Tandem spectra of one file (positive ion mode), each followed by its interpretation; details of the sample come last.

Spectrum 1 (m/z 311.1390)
{58.0656, 24} {86.0964, 24} {107.0492, 746} [C7H7O+] {108.0526, 61} {124.0759, 356} [C7H10NO+ loss of C11H9NO2] {125.0792, 21} {126.0916, 50} [C7H12NO+ loss of C11H7NO2] {138.0917, 59} [C8H12NO+ loss of C10H7NO2] {144.0810, 42} [C10H10N+ loss of C8H9NO3] {146.0603, 253} [C9H8NO+ loss of C9H11NO2]
{147.0638, 29} {166.0864, 125} [C9H12NO2+ loss of C9H7NO] {168.1021, 44} [C9H14NO2+ loss of C9H5NO] {188.0709, 999} [C11H10NO2+ loss of C7H9NO] {189.0743, 128} {206.1178, 22} {234.1126, 55} [C13H16NO3+ loss of C5H3N] {248.1282, 32} {276.1227, 28} {294.1125, 159} [C18H16NO3+ loss of NH3]
{294.1336, 59} {295.1158, 44}
ID: Likely formula C18H18N2O3 ([M+H]+, ion C18H19N2O3+). RT 2.9 min.

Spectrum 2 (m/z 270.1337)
{70.0654, 87} {72.0810, 89} {81.0701, 116} [C6H9+ loss of C7H11NO5] {86.0965, 140} {93.0699, 83} [C7H9+ loss of C6H11NO5] {97.0647, 76} [C6H9O+ loss of C7H11NO4] {105.0530, 77} {107.0855, 101} [C8H11+ loss of C5H9NO5] {119.0857, 132} [C9H11+ loss of C4H9NO5] {123.0808, 95} [C8H11O+ loss of C5H9NO4]
{126.0916, 76} {133.0653, 88} [C9H9O+ loss of C4H11NO4] {161.0961, 828} [C11H13O+ loss of C2H7NO4] {162.0995, 93} {179.0706, 155} [C10H11O3+ loss of C3H9NO2] {189.0910, 144} [C12H13O2+ loss of CH7NO3] {207.1017, 874} [C12H15O3+ loss of CH5NO2] {208.1050, 98} {224.1278, 104} [C12H18NO3+ loss of CH2O2] {225.1121, 92} [C12H17O4+ loss of CH3NO]
{248.9015, 88} {270.1336, 999} [C13H20NO5+ precursor]
ID: Likely formula C13H16O5 ([M+NH4]+, ion C13H20NO5+). RT 3.0 min.

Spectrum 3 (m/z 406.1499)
{55.0548, 69} [C4H7+] {70.0655, 76} {84.0809, 66} {86.0965, 224} {116.0707, 59} {120.0811, 112} {180.1025, 106} [C10H14NO2+] {209.0813, 78} [C11H13O4+ loss of C9H11NO4] {283.0966, 999} [C17H15O4+ loss of C3H9NO4] {284.1001, 258}
{291.1953, 83} {297.1121, 269} [C18H17O4+ loss of C2H7NO4] {311.0912, 134} [C18H15O5+ loss of C2H9NO3] {325.1072, 605} [C19H17O5+ loss of CH7NO3] {326.1109, 121} {327.1213, 72} {343.1177, 284} [C19H19O6+ loss of CH5NO2] {344.1213, 95} {353.1017, 259} [C20H17O6+ loss of 2 H2O + NH3] {354.1042, 75}
{371.1125, 812} [C20H19O7+ loss of H2O + NH3] {372.1162, 175}
ID: Composition C20H24NO8+; not identified further. RT 3.0 min.

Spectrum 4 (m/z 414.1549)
{70.0654, 48} {72.0811, 25} {86.0965, 121} {120.0808, 27} {143.1180, 22} {165.0547, 25} {179.0707, 46} [C10H11O3+] {206.0812, 24} [C11H12NO3+] {220.0968, 999} [C12H14NO3+ loss of C10H10O4] {221.1001, 121}
{245.1856, 28} {257.1284, 33} {272.1392, 42} {289.1178, 23} {295.0598, 65} {301.1529, 21} {353.1021, 96} [C20H17O6+ loss of C2H7NO] {365.1015, 29} [C21H17O6+ loss of CH7NO] {414.1548, 313} [C22H24NO7+ precursor]
ID: [M+H]+ of C22H23NO7. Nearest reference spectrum Noscapine, COc1ccc2c(c1OC)C(=O)OC2C1c2c(cc3c(c2OC)OCO3)CCN1C; the fit is partial, so an isomer is as likely. RT 3.1 min.

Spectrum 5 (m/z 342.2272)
{70.0655, 68} [C4H8N+] {72.0811, 43} [C4H10N+] {81.0702, 62} [C6H9+] {86.0965, 999} [C5H12N+] {91.0544, 49} [C7H7+] {93.0699, 51} [C7H9+] {95.0856, 43} [C7H11+] {96.0444, 136} [C5H6NO+] {105.0702, 76} [C8H9+] {116.0706, 81} [C5H10NO2+]
{119.0859, 81} [C9H11+] {120.0813, 58} [C8H10N+] {121.1014, 84} [C9H13+] {132.1022, 666} [C6H14NO2+] {146.0606, 48} [C9H8NO+ loss of C9H24O4] {147.1170, 253} [C11H15+ loss of C7H17NO5] {165.1275, 85} [C11H17O+ loss of C7H15NO4] {183.1500, 55} {193.1225, 91} [C12H17O2+ loss of C6H15NO3] {281.1268, 49}
{324.2167, 131} [C18H30NO4+ loss of H2O] {325.1155, 83}
ID: Likely formula C18H31NO5 ([M+H]+, ion C18H32NO5+). RT 3.1 min.

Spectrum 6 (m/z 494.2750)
{71.0495, 300} [C4H7O+] {99.0441, 999} [C5H7O2+] {100.0475, 73} {135.0808, 64} [C9H11O+] {139.0757, 102} [C8H11O2+] {157.1012, 85} [C12H13+] {171.1170, 118} [C13H15+] {197.1330, 68} [C15H17+] {199.1486, 123} [C15H19+] {213.1642, 100} [C16H21+]
{239.1433, 69} [C17H19O+] {245.1539, 70} [C16H21O2+] {247.1331, 124} [C15H19O3+] {265.1435, 112} [C15H21O4+] {303.1588, 66} [C18H23O4+ loss of C8H17NO4] {361.2011, 171} [C21H29O5+ loss of C5H11NO3] {399.2161, 82} [C24H31O5+ loss of C2H9NO3] {417.2272, 89} [C24H33O6+ loss of C2H7NO2] {459.2378, 447} [C26H35O7+ loss of H2O + NH3] {460.2410, 159}
{477.2484, 693} [C26H37O8+ loss of NH3] {478.2520, 225}
ID: Likely formula C26H36O8 ([M+NH4]+, ion C26H40NO8+). RT 3.2 min.

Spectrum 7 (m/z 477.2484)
{71.0495, 360} [C4H7O+] {89.0599, 65} [C4H9O2+] {99.0441, 999} [C5H7O2+] {107.0857, 67} [C8H11+] {135.0807, 88} [C9H11O+] {139.0758, 79} [C8H11O2+] {143.0858, 94} [C11H11+] {157.1013, 169} [C12H13+] {159.1167, 83} [C12H15+] {169.1015, 81} [C13H13+]
{171.1171, 108} [C13H15+] {180.1022, 111} {183.1172, 85} [C14H15+] {197.1332, 109} [C15H17+] {199.1488, 70} [C15H19+] {227.1798, 146} [C17H23+] {243.1381, 69} [C16H19O2+] {265.1435, 82} [C15H21O4+] {273.1850, 73} [C18H25O2+] {303.1580, 68}
{361.2009, 104} [C21H29O5+ loss of C5H8O3] {459.2393, 135} [C26H35O7+ loss of H2O]
ID: Composition C26H37O8+; not identified further. RT 3.2 min.

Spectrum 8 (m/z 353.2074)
{55.0547, 21} {97.0649, 56} [C6H9O+] {122.0602, 53} [C7H8NO+] {124.0760, 38} {126.0916, 37} {136.0760, 102} [C8H10NO+] {138.0917, 107} [C8H12NO+] {140.1073, 40} [C8H14NO+] {150.0551, 148} [C8H8NO2+] {152.0707, 251} [C8H10NO2+]
{156.1019, 55} [C8H14NO2+ loss of C10H15NO3] {164.0706, 999} [C9H10NO2+ loss of C9H19NO3] {165.0741, 118} {182.0815, 534} [C9H12NO3+ loss of C9H17NO2] {183.0850, 65} {198.1127, 26} {210.1129, 46} [C11H16NO3+ loss of C7H13NO2] {272.1281, 35} {289.1546, 380} [C16H21N2O3+ loss of C2H8O2] {290.1578, 73}
{307.1652, 59} [C16H23N2O4+ loss of C2H6O] {313.1071, 23}
ID: Best ion formula, uncertain: C18H29N2O5+. Another ion of the same compound would help confirm this. RT 3.3 min.

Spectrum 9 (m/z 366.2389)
{59.0500, 66} [C3H7O+] {95.0856, 42} [C7H11+] {108.0808, 85} [C7H10N+] {110.0602, 79} [C6H8NO+] {126.0916, 157} [C7H12NO+] {138.0917, 212} [C8H12NO+] {140.1073, 63} [C8H14NO+] {150.0915, 152} [C9H12NO+] {154.1227, 65} [C9H16NO+] {156.1020, 37}
{168.1020, 224} [C9H14NO2+ loss of C10H18N2O2] {169.1053, 35} {178.0865, 136} [C10H12NO2+ loss of C9H20N2O2] {180.1021, 59} [C10H14NO2+ loss of C9H18N2O2] {184.0972, 100} [C9H14NO3+ loss of C10H18N2O] {184.1335, 999} [C10H18NO2+ loss of C9H14N2O2] {185.1369, 70} {196.0973, 98} [C10H14NO3+ loss of C9H18N2O] {275.1755, 102} [C16H23N2O2+ loss of C3H9NO2] {303.1703, 133} [C17H23N2O3+ loss of C2H9NO]
{321.1810, 143} [C17H25N2O4+ loss of C2H7N] {349.2100, 33}
ID: Formula only (level 4): C19H31N3O4, [M+H]+. RT 3.3 min.

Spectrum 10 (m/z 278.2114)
{55.0547, 11} [C4H7+] {57.0704, 14} [C4H9+] {59.0496, 14} [C3H7O+] {67.0544, 12} [C5H7+] {69.0702, 11} [C5H9+] {79.0542, 11} [C6H7+ loss of C11H21NO2] {80.0496, 193} [C5H6N+ loss of C12H22O2] {81.0530, 17} {81.0698, 12} [C6H9+ loss of C11H19NO2] {83.0857, 24} [C6H11+ loss of C11H17NO2]
{93.0700, 16} [C7H9+ loss of C10H19NO2] {97.0650, 17} [C6H9O+ loss of C11H19NO] {116.0708, 14} [C5H10NO2+ loss of C12H18] {120.0810, 19} [C8H10N+ loss of C9H18O2] {124.0870, 16} {136.0762, 13} [C8H10NO+ loss of C9H18O] {144.8654, 10} {149.0234, 52} {165.0544, 17} {193.0869, 10}
{203.1067, 12} {278.2115, 999} [C17H28NO2+ precursor]
ID: Composition C17H28NO2+; not identified further. RT 3.3 min.
Candidates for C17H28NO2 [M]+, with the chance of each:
  12-pyridin-1-ium-1-yldodecanoic acid, O=C(O)CCCCCCCCCCC[n+]1ccccc1 24%
  none of these 76%

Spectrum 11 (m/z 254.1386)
{145.1013, 156} [C11H13+ loss of C2H7NO4] {146.1048, 26} {163.0753, 238} [C10H11O2+ loss of C3H9NO2] {164.0784, 33} {167.0859, 61} {173.0964, 84} [C12H13O+ loss of CH7NO3] {190.1229, 34} {191.1070, 987} [C12H15O2+ loss of CH5NO2] {192.1103, 130} {219.1016, 999} [C13H15O3+ loss of H2O + NH3]
{220.1050, 149} {254.1386, 559} [C13H20NO4+ precursor]
ID: Composition C13H20NO4+; not identified further. Likely class: Phenylpropanoic acids. RT 3.5 min.

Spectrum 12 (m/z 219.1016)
{69.0702, 95} [C5H9+ loss of C8H6O3] {72.0811, 60} {90.9766, 240} {93.0698, 57} [C7H9+ loss of C6H6O3] {107.0492, 84} [C7H7O+ loss of C6H8O2] {107.1392, 40} {117.0701, 59} [C9H9+ loss of C4H6O3] {119.0858, 64} [C9H11+ loss of C4H4O3] {123.0806, 49} [C8H11O+ loss of C5H4O2] {130.8380, 36}
{145.1014, 452} [C11H13+ loss of C2H2O3] {146.1049, 62} {155.0857, 267} [C12H11+ loss of CH2O2 + H2O] {163.0754, 687} [C10H11O2+ loss of C3H4O] {164.0788, 70} {173.0962, 726} [C12H13O+ loss of CH2O2] {174.0996, 43} {174.9849, 60} {191.1071, 320} [C12H15O2+ loss of CO] {192.1101, 66}
{201.1285, 37} {219.1015, 999} [C13H15O3+ precursor]
ID: Composition C13H15O3+; not identified further. Likely class: Phenylpropanoic acids. RT 3.5 min.

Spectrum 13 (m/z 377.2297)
{67.0545, 37} [C5H7+] {72.0810, 156} {79.0544, 27} [C6H7+] {81.0699, 39} [C6H9+] {91.8882, 26} {93.0698, 34} [C7H9+] {95.0857, 32} [C7H11+] {107.0857, 36} [C8H11+] {121.1014, 30} [C9H13+] {139.0368, 99} [C5H8NaO3+]
{151.0753, 28} [C9H11O2+] {243.1741, 30} [C17H23O+ loss of C3H11NaO4] {252.1228, 50} {261.1826, 288} [C15H26NaO2+ loss of C5H8O3] {262.1857, 44} {288.1951, 24} {342.2424, 69} {343.2453, 25} {359.2191, 51} [C20H32NaO4+ loss of H2O] {359.2691, 182}
{360.2718, 57} {377.2297, 999} [C20H34NaO5+ precursor]
ID: Likely formula C20H34O5 ([M+Na]+, ion C20H34NaO5+). Likely class: Fatty Acyls. RT 3.7 min.

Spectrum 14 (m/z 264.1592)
{86.0965, 999} [C5H12N+ loss of C10H10O3] {87.0999, 34} {91.8887, 27} {105.0699, 445} [C8H9+ loss of C7H13NO3] {106.0734, 22} {122.0715, 22} {128.9537, 41} {132.1022, 539} [C6H14NO2+ loss of C9H8O] {133.1055, 44} {203.1073, 23}
{218.1542, 78} [C14H20NO+ loss of CH2O2]
ID: Likely formula C15H21NO3 ([M+H]+, ion C15H22NO3+). Likely class: Carboxylic acids and derivatives. RT 4.0 min.

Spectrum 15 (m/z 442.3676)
{67.0546, 33} [C5H7+] {69.0701, 44} [C5H9+] {79.0544, 46} [C6H7+] {81.0700, 61} [C6H9+] {83.0857, 32} [C6H11+] {86.0965, 43} [C5H12N+] {93.0699, 38} [C7H9+] {95.0856, 101} [C7H11+] {99.0444, 35} [C5H7O2+] {99.0805, 36} [C6H11O+]
{105.0700, 68} [C8H9+] {107.0855, 37} [C8H11+] {109.0652, 35} [C7H9O+] {109.1014, 41} [C8H13+] {111.0807, 36} [C7H11O+] {119.0857, 52} [C9H11+] {126.0913, 42} [C7H12NO+] {149.0965, 43} [C10H13O+] {159.1166, 51} [C12H15+] {161.1326, 40} [C12H17+]
{421.9796, 33} {442.3681, 999} [C29H48NO2+ precursor]
ID: Formula C29H47NO2 ([M+H]+), rings plus double bonds: 7. No structure assigned. RT 4.0 min.

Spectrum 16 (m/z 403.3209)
{81.0700, 489} [C6H9+] {95.0855, 526} [C7H11+] {107.0857, 327} [C8H11+] {109.1014, 233} [C8H13+] {113.0962, 227} [C7H13O+] {119.0856, 239} [C9H11+] {121.1014, 283} [C9H13+] {129.0912, 431} [C7H13O2+] {133.1015, 240} [C10H13+] {135.1171, 241} [C10H15+]
{145.1012, 420} [C11H13+] {147.1170, 229} [C11H15+] {159.1168, 340} [C12H15+] {161.1326, 221} [C12H17+] {187.1482, 208} [C14H19+] {213.1642, 255} [C16H21+ loss of C10H22O3] {215.1795, 206} [C16H23+ loss of C10H20O3] {253.1954, 248} {277.2162, 320} [C18H29O2+ loss of C8H14O] {281.2264, 230}
{385.3100, 999} [C26H41O2+ loss of H2O] {386.3137, 363}
ID: Composition C26H43O3+; not identified further. Likely class: Steroids and steroid derivatives. RT 4.2 min.

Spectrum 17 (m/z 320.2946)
{55.0547, 12} [C4H7+] {57.0703, 6} {69.0702, 22} [C5H9+] {80.0496, 168} [C5H6N+] {81.0530, 10} {83.0856, 13} [C6H11+] {97.1011, 7} [C7H13+] {320.2946, 999} [C21H38NO+ precursor]
ID: Likely formula C21H38NO ([M]+, ion C21H38NO+). RT 4.2 min.
Candidates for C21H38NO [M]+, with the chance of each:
  16-pyridin-1-ium-1-ylhexadecan-1-ol, OCCCCCCCCCCCCCCCC[n+]1ccccc1 16%
  none of these 84%

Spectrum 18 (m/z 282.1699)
{69.0701, 24} {70.0655, 21} {77.9893, 21} {93.0699, 27} {107.0858, 22} {109.1010, 22} {121.1013, 21} {145.1014, 294} [C11H13+ loss of C4H11NO4] {146.1045, 27} {163.0752, 75} [C10H11O2+ loss of C5H13NO2]
{173.0963, 113} [C12H13O+ loss of C3H11NO3] {191.1070, 214} [C12H15O2+ loss of C3H9NO2] {209.0786, 22} {219.1017, 236} [C13H15O3+ loss of C2H9NO] {219.1380, 999} [C14H19O2+ loss of CH5NO2] {220.1050, 41} {220.1412, 175} {247.1328, 436} [C15H19O3+ loss of H2O + NH3] {248.1366, 86} {265.1434, 25}
{265.1792, 21} {282.1691, 49} [C15H24NO4+ precursor]
ID: Likely formula C15H20O4 ([M+NH4]+, ion C15H24NO4+). RT 4.4 min.
Candidates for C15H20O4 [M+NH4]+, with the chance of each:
  2-[4-(3-ethoxy-2-methyl-3-oxopropyl)phenyl]propanoic acid, CCOC(=O)C(C)Cc1ccc(C(C)C(=O)O)cc1 23%
  none of these 77%

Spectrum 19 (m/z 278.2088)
{57.0703, 70} [C4H9+] {67.0546, 151} [C5H7+] {69.0703, 42} [C5H9+] {71.0858, 99} [C5H11+] {79.0543, 37} [C6H7+ loss of C9H22NNaO2] {80.9480, 205} {81.0700, 191} [C6H9+ loss of C9H20NNaO2] {85.1013, 72} [C6H13+ loss of C9H16NNaO2] {90.9765, 59} {95.0856, 234} [C7H11+ loss of C8H18NNaO2]
{97.0647, 55} [C6H9O+ loss of C9H20NNaO] {99.0805, 108} [C6H11O+ loss of C9H18NNaO] {109.1014, 92} [C8H13+ loss of C7H16NNaO2] {113.0963, 95} [C7H13O+ loss of C8H16NNaO] {121.1013, 43} [C9H13+ loss of C6H16NNaO2] {123.1169, 85} [C9H15+ loss of C6H14NNaO2] {133.1015, 61} [C10H13+ loss of C5H16NNaO2] {135.1170, 47} [C10H15+ loss of C5H14NNaO2] {147.1174, 59} [C11H15+ loss of C4H14NNaO2] {149.0236, 134}
{261.2214, 56} {278.2091, 999} [C15H29NNaO2+ precursor]
ID: Composition C15H29NNaO2+; not identified further. Another ion of the same compound would help confirm this. RT 4.8 min.

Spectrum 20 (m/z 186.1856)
{70.0654, 38} [C4H8N+ loss of C7H16O] {71.0858, 83} [C5H11+ loss of C6H13NO] {72.0810, 58} [C4H10N+ loss of C7H14O] {84.9599, 74} {91.8892, 37} {98.0965, 62} [C6H12N+ loss of C5H12O] {98.9866, 32} {100.1121, 41} [C6H14N+ loss of C5H10O] {109.0649, 37} {111.0805, 38}
{115.1230, 62} {116.1072, 470} [C6H14NO+ loss of C5H10] {116.9520, 114} {117.1105, 40} {117.9597, 81} {118.9675, 58} {119.9752, 106} {123.0806, 41} {126.0554, 36} {163.9405, 36}
{163.9646, 34} {186.1856, 999} [C11H24NO+ precursor]
ID: Likely formula C11H23NO ([M+H]+, ion C11H24NO+). RT 4.8 min.
Candidates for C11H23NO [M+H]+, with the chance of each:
  N-isopentyl-4-methylpentanamide, CC(C)CCNC(=O)CCC(C)C 6%
  CCC(C)CNC(=O)C(C)C(C)C (in silico) 6%
  none of these 88%
